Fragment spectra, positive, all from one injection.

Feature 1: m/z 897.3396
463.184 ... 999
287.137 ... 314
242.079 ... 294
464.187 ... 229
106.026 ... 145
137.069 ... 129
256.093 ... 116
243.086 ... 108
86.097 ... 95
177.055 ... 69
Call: No annotation. RT = 3.8 min

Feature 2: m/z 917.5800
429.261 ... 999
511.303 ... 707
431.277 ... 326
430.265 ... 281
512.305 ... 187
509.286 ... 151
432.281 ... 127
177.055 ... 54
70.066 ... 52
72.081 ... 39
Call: No annotation. RT = 4.0 min

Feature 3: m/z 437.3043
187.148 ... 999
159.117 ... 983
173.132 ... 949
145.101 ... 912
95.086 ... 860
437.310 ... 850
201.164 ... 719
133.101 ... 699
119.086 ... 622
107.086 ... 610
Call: Fragments: 187.148 C14H19+, 173.132 C13H17+, 159.117 C12H15+. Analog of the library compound (CC12CCC(O)CC1=CCC1C2CCC2(C)C(NC(Cc3ccccc3)C(=O)O)CCC12); mass difference -0.9952, +CH -N. (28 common, 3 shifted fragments) That gives C29H40O3 ([M+H]+). The link is tentative. RT = 4.6 min

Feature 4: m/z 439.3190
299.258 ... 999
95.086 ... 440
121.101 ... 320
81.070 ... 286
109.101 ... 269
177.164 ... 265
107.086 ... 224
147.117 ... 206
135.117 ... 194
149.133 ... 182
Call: Fragment formulas: 95.086 C7H11+, 81.070 C6H9+. Level 3: related to the [M+H]+ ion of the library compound, CC(=CCCC(C)C1CCC2(C)C3=CCC4C(C)(C)C(=O)CCC4(C)C3CCC12C)C(=O)O, with -CH4 (-16.0313 Da). 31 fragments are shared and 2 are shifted. So [M+H]+ of C29H42O3. The link is tentative. RT = 4.9 min

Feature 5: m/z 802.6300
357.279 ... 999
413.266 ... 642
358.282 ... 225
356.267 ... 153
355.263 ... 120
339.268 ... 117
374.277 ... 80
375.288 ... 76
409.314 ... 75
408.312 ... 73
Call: Unknown. RT = 5.0 min

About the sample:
Organism or sample type: Mus musculus
MS platform: Q Exactive
Preparation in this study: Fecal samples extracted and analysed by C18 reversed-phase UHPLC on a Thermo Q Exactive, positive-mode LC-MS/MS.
Run details: time: before sleep disruption; medium: regular chow diet; treatment: sleep disruption; material: feces; strain: C57BL/6N; latitude and longitude as deposited: 42.06 N, 87.67 W; method: C18 RP UHPLC, Q Exactive, positive mode
Dataset: ONR MouseStudy
Tags: Sleep Disruption
